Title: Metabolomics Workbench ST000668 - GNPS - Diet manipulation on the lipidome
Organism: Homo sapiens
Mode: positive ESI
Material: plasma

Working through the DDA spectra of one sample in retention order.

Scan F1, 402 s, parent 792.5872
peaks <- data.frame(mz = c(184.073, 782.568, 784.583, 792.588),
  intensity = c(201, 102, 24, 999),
  ion = c("C5H15NO4P+", NA, NA, "C46H83NO7P+ precursor"))
Result: Lipid: PC O-38:6 (C46H82NO7P, [M+H]+). Only the total of carbons and double bonds is known.

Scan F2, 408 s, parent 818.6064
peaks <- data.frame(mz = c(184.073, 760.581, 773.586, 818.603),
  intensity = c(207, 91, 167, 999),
  ion = c("C5H15NO4P+", NA, "C47H82O6P+ loss of CH3NO", "C48H85NO7P+ precursor"))
Result: Level 3: PC O-40:7 | C48H84NO7P | [M+H]+.

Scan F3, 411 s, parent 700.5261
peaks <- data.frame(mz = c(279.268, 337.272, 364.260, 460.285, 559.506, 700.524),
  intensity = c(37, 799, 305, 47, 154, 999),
  ion = c("C19H35O+", "C21H37O3+", "C18H39NO4P+", NA, "C37H67O3+", "C39H75NO7P+ precursor"))
Result: The ion is C39H75NO7P+. Class: Glycerophospholipids.

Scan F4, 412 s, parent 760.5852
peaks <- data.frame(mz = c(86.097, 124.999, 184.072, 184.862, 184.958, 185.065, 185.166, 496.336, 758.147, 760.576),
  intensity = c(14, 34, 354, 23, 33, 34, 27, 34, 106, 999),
  ion = c("C5H12N+", "C2H6O4P+", "C5H15NO4P+", NA, NA, NA, NA, "C24H51NO7P+", NA, "C42H83NO8P+ precursor"))
Result: Level 3: PC 34:1 | C42H82NO8P | [M+H]+.

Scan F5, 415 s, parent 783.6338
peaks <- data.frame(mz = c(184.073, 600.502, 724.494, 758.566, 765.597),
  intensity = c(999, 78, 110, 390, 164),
  ion = c("C5H15NO4P+", NA, NA, NA, NA))
Result: Lipid: SM 40:3;O2 (C45H87N2O6P, [M+H]+).

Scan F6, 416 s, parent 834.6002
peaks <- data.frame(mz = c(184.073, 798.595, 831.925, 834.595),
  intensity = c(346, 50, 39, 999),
  ion = c("C5H15NO4P+", NA, NA, "C48H85NO8P+ precursor"))
Result: phosphatidylcholine; PC 40:6; C48H84NO8P; [M+H]+. Sum composition; the individual chains are not resolved.

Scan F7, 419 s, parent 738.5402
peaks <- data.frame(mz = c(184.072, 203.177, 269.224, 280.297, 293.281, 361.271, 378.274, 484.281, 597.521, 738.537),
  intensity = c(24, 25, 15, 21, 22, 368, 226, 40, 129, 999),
  ion = c("C5H15NO4P+", NA, "C20H29+", NA, NA, "C23H37O3+", "C23H38O4+•", "C25H43NO6P+", "C40H69O3+", "C42H77NO7P+ precursor"))
Result: The ion is C42H77NO7P+. Class: Glycerophospholipids.

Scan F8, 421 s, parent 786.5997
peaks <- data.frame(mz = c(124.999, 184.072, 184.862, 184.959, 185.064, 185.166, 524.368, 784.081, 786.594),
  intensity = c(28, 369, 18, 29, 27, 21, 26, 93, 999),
  ion = c("C2H6O4P+", "C5H15NO4P+", NA, NA, NA, NA, "C26H55NO7P+", NA, "C44H85NO8P+ precursor"))
Result: Lipid: PC 36:2 (C44H84NO8P, [M+H]+).

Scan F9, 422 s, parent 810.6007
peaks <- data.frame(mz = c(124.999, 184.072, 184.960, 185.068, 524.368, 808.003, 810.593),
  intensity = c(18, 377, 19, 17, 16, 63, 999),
  ion = c("C2H6O4P+", "C5H15NO4P+", NA, NA, "C26H55NO7P+", NA, "C46H85NO8P+ precursor"))
Result: [M+H]+ of PC 38:4, C46H84NO8P (rule-based lipid annotation).

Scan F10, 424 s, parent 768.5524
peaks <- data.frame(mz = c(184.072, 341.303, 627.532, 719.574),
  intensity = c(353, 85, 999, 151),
  ion = c("C5H15NO4P+", "C21H41O3+", "C41H71O4+", NA))
Result: The ion is C43H79NO8P+. Class: Glycerophospholipids.

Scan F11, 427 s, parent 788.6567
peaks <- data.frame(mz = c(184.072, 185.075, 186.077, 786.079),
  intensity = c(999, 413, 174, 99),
  ion = c("C5H15NO4P+", NA, NA, NA))
Result: [M+H]+ of PC O-37:1, C45H90NO7P.

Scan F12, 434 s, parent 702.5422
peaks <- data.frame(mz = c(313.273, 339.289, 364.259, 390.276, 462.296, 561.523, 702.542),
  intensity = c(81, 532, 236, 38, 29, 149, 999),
  ion = c("C19H37O3+", "C21H39O3+", "C18H39NO4P+", "C20H41NO4P+", "C23H45NO6P+", "C37H69O3+", "C39H77NO7P+ precursor"))
Result: Ion C39H77NO7P+, likely [M+H]+ of C39H76NO7P; structure open. Class: Glycerophospholipids.

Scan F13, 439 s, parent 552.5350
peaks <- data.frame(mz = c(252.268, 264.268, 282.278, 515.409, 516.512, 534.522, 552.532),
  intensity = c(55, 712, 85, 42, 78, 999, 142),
  ion = c("C17H34N+", "C18H34N+", "C18H36NO+", NA, "C35H66NO+ loss of 2 H2O", "C35H68NO2+ loss of H2O", "C35H70NO3+ precursor"))
Result: Level 3: Cer 18:1;O2/17:0 | C35H69NO3 | [M+H]+.

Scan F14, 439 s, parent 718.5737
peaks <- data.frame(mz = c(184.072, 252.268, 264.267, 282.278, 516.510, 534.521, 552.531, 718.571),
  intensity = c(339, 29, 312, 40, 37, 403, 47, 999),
  ion = c("C5H15NO4P+", "C17H34N+", "C18H34N+", "C18H36NO+", NA, "C35H68NO2+", "C35H70NO3+", "C40H81NO7P+ precursor"))
Result: Level 3: PC O-32:1 | C40H80NO7P | [M+H]+.

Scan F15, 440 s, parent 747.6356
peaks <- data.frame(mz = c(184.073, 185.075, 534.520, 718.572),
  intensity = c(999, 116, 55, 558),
  ion = c("C5H15NO4P+", NA, NA, NA))
Result: sphingomyelin; SM 37:0;O2; C42H87N2O6P; [M+H]+.

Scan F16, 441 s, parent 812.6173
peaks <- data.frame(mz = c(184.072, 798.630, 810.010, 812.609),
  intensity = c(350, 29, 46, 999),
  ion = c("C5H15NO4P+", NA, NA, "C46H87NO8P+ precursor"))
Result: phosphatidylcholine; PC 38:3; C46H86NO8P; [M+H]+.

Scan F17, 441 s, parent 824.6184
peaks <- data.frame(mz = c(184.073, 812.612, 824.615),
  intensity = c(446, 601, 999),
  ion = c("C5H15NO4P+", NA, "C47H87NO8P+ precursor"))
Result: The ion is C47H87NO8P+. Class: Glycerophospholipids.

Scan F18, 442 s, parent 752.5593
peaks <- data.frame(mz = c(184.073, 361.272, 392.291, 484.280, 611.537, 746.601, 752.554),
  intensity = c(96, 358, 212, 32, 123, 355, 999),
  ion = c("C5H15NO4P+", "C23H37O3+", "C20H43NO4P+", "C25H43NO6P+", "C41H71O3+", NA, "C43H79NO7P+ precursor"))
Result: The ion is C43H79NO7P+. Class: Glycerophospholipids.

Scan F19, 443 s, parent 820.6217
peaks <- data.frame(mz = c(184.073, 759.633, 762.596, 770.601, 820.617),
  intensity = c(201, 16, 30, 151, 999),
  ion = c("C5H15NO4P+", NA, NA, "C44H85NO7P+ loss of C4H2", "C48H87NO7P+ precursor"))
Result: Level 3: PC O-40:6 | C48H86NO7P | [M+H]+.

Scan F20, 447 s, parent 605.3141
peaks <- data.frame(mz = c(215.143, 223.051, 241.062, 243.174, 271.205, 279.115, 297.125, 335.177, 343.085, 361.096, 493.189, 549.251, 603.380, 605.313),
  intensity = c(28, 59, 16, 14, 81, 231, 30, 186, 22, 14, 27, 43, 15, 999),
  ion = c("C15H19O+", "C11H12O3P+", NA, "C17H23O+", "C19H27O+", NA, NA, "C19H28O3P+", NA, NA, NA, NA, NA, "C33H51O6P2+ precursor"))
Result: Putatively Bis (2,4-di-tert-butylphenyl) pentaerythritol diphosphite (C33H50O6P2, [M+H]+): CC(C)(C)c1ccc(OP2OCC3(CO2)COP(Oc2ccc(C(C)(C)C)cc2C(C)(C)C)OC3)c(C(C)(C)C)c1

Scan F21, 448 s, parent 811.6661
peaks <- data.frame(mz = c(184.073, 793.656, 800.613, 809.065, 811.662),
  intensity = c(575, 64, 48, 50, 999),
  ion = c("C5H15NO4P+", "C47H90N2O5P+ loss of H2O", NA, NA, "C47H92N2O6P+ precursor"))
Result: Lipid: SM 42:3;O2 (C47H91N2O6P, [M+H]+).

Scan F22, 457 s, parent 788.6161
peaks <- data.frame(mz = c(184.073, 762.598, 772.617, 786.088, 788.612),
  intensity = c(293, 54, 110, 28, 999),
  ion = c("C5H15NO4P+", "C42H85NO8P+ loss of C2H2", NA, NA, "C44H87NO8P+ precursor"))
Result: phosphatidylcholine; PC 36:1; C44H86NO8P; [M+H]+.

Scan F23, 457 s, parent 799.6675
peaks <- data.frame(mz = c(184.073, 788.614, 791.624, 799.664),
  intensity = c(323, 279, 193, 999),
  ion = c("C5H15NO4P+", NA, NA, "C46H92N2O6P+ precursor"))
Result: [M+H]+ of SM 41:2;O2, C46H91N2O6P (rule-based lipid annotation).

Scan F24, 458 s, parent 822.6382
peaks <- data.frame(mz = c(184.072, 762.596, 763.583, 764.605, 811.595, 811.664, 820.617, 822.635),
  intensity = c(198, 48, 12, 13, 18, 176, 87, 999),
  ion = c("C5H15NO4P+", NA, NA, NA, NA, NA, NA, "C48H89NO7P+ precursor"))
Result: ether phosphatidylcholine; PC O-40:5; C48H88NO7P; [M+H]+.

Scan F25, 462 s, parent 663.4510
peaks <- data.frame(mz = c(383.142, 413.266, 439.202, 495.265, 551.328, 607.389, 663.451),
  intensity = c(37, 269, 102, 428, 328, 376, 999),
  ion = c("C22H24O4P+", NA, "C26H32O4P+", "C30H40O4P+", "C34H48O4P+", "C38H56O4P+ loss of C4H8", "C42H64O4P+ precursor"))
Result: Level 3: C42H63O4P | [M+H]+ | Tris(2,4-di-tert-butylphenyl)phosphate or isomer | CC(C)(C)c1ccc(OP(=O)(Oc2ccc(C(C)(C)C)cc2C(C)(C)C)Oc2ccc(C(C)(C)C)cc2C(C)(C)C)c(C(C)(C)C)c1. Belongs to Organic phosphoric acids and derivatives.

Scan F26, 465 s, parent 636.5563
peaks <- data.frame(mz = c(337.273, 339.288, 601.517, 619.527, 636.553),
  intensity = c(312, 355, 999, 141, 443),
  ion = c("C21H37O3+", "C21H39O3+", "C39H69O4+ loss of H2O + NH3", "C39H71O5+ loss of NH3", "C39H74NO5+ precursor"))
Result: diacylglycerol; DG 18:1_18:2; C39H70O5; [M+NH4]+.

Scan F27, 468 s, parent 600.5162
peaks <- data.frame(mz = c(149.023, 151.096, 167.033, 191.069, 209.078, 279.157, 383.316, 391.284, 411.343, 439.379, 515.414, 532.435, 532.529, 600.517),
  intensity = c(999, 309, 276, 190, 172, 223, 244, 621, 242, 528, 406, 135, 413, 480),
  ion = c("C8H5O3+", "C6H15O4+", "C8H7O4+", NA, NA, NA, "C23H43O4+", NA, NA, "C27H51O4+", NA, NA, NA, "C35H70NO6+ precursor"))
Result: [M+NH4]+ of TG 32:0, C35H66O6 (rule-based lipid annotation).

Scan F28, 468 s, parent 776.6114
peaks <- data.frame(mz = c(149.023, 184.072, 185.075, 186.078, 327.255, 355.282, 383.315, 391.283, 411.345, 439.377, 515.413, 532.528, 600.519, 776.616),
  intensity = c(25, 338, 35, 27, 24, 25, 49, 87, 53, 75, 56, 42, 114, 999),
  ion = c("C8H5O3+", "C5H15NO4P+", NA, NA, NA, "C21H39O4+", "C23H43O4+", "C24H39O4+", "C25H47O4+", "C27H51O4+", NA, NA, NA, "C43H87NO8P+ precursor"))
Result: Fragments are those of a phosphatidylcholine. Mass fits PC 35:0, C43H86NO8P, as [M+H]+.

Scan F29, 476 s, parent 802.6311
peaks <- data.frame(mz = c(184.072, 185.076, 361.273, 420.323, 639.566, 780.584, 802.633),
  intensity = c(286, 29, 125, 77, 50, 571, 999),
  ion = c("C5H15NO4P+", NA, "C23H37O3+", NA, "C43H75O3+", NA, "C45H89NO8P+ precursor"))
Result: phosphatidylcholine; PC 37:1; C45H88NO8P; [M+H]+.

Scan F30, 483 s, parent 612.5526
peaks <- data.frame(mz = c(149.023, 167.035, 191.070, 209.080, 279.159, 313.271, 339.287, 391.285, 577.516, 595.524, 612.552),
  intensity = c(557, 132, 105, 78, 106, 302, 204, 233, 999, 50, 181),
  ion = c(NA, NA, NA, NA, NA, NA, "C21H39O3+", NA, "C37H69O4+ loss of H2O + NH3", NA, "C37H74NO5+ precursor"))
Result: Fragments are those of a diacylglycerol. Mass fits DG 16:0_18:1, C37H70O5, as [M+NH4]+.

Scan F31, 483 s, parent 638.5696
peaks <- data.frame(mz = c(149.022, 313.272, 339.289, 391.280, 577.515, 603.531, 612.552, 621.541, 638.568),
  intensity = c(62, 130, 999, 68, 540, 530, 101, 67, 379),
  ion = c(NA, "C19H37O3+", "C21H39O3+", NA, "C37H69O4+ loss of C2H7NO", "C39H71O4+ loss of H2O + NH3", NA, "C39H73O5+ loss of NH3", "C39H76NO5+ precursor"))
Result: Lipid: DG 18:1_18:1 (C39H72O5, [M+NH4]+).

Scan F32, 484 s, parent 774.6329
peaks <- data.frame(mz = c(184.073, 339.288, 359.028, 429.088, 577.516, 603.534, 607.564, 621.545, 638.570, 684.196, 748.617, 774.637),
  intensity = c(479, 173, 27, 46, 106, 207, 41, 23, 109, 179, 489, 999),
  ion = c("C5H15NO4P+", "C21H39O3+", NA, NA, "C37H69O4+", NA, "C39H75O4+", NA, NA, NA, "C42H87NO7P+ loss of C2H2", "C44H89NO7P+ precursor"))
Result: Lipid: PC O-36:1 (C44H88NO7P, [M+H]+).

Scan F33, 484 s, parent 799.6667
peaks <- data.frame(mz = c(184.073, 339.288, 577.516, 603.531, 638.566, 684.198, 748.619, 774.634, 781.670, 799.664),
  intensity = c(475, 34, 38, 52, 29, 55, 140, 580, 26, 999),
  ion = c("C5H15NO4P+", "C21H39O3+", NA, NA, NA, NA, "C45H85N2O4P+•", NA, NA, "C46H92N2O6P+ precursor"))
Result: Level 3: SM 41:2;O2 | C46H91N2O6P | [M+H]+.
